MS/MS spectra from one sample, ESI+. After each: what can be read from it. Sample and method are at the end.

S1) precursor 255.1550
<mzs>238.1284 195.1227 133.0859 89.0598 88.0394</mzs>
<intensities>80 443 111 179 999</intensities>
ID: Ion formula C9H23N2O6+; adduct and structure open. Estimated probability 0.99. Elutes at 139 s.
Annotated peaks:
  238.1284: C9H20NO6+ loss of NH3
  195.1227: C8H19O5+ loss of CH4N2O
  89.0598: C4H9O2+
  88.0394: C3H6NO2+

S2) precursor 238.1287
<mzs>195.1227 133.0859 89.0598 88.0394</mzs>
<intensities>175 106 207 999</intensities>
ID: Ion formula C9H20NO6+; adduct and structure open. Likely class: Carboxylic acids and derivatives. Estimated probability 1.00. Elutes at 137 s.
Annotated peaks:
  195.1227: C8H19O5+ loss of HNCO
  89.0598: C4H9O2+
  88.0394: C3H6NO2+

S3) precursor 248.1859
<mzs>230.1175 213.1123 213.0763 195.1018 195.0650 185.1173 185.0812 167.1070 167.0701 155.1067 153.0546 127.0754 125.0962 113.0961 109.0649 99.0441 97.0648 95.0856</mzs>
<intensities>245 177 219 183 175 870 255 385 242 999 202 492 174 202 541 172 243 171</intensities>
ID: C12H26NO4+; most likely C12H22O4 as [M+NH4]+. No structure assigned. Estimated probability 0.96. Elutes at 137 s.
Annotated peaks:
  185.1173: C10H17O3+ loss of C2H9NO
  167.1070: C10H15O2+ loss of C2H11NO2
  155.1067: C9H15O2+ loss of C3H11NO2
  127.0754: C7H11O2+
  113.0961: C7H13O+
  109.0649: C7H9O+
  99.0441: C5H7O2+
  97.0648: C6H9O+
  95.0856: C7H11+

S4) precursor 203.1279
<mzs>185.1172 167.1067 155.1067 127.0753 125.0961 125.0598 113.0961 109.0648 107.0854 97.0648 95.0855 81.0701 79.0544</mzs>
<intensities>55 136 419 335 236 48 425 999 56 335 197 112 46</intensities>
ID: Ion formula C10H19O4+; adduct and structure open. Estimated probability 1.00. Elutes at 138 s.
Annotated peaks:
  185.1172: C10H17O3+ loss of H2O
  167.1067: C10H15O2+ loss of 2 H2O
  155.1067: C9H15O2+ loss of CH4O2
  127.0753: C7H11O2+ loss of C3H8O2
  125.0598: C7H9O2+ loss of C3H10O2
  113.0961: C7H13O+ loss of C3H6O3
  109.0648: C7H9O+ loss of C3H10O3
  107.0854: C8H11+ loss of C2H8O4
  97.0648: C6H9O+
  95.0855: C7H11+
  81.0701: C6H9+
  79.0544: C6H7+

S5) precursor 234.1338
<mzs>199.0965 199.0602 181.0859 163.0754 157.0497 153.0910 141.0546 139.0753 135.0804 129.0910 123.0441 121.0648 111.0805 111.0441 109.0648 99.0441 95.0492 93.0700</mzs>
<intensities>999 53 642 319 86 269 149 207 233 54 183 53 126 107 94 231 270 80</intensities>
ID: Ion formula C10H20NO5+; adduct and structure open. Estimated probability 1.00. Elutes at 136 s.
Annotated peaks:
  199.0965: C10H15O4+ loss of H2O + NH3
  181.0859: C10H13O3+ loss of 2 H2O + NH3
  163.0754: C10H11O2+ loss of H9NO3
  157.0497: C7H9O4+ loss of C3H11NO
  153.0910: C9H13O2+ loss of CH7NO3
  141.0546: C7H9O3+ loss of C3H11NO2
  139.0753: C8H11O2+ loss of C2H9NO3
  129.0910: C7H13O2+
  123.0441: C7H7O2+
  111.0805: C7H11O+
  111.0441: C6H7O2+
  109.0648: C7H9O+
  99.0441: C5H7O2+
  95.0492: C6H7O+
  93.0700: C7H9+

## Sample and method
Source given for the study: environmental samples
Acquired on: Q Exactive
Preparation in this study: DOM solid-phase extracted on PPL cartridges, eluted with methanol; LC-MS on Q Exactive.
Setting: water depth 900 m
Material: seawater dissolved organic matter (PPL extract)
Extract: PPL solid-phase extraction, methanol
Data set: DOM - Patagonia Fjord
Keywords: DOM, non-targted metabolomics, Sea water, Patagonia
Accession: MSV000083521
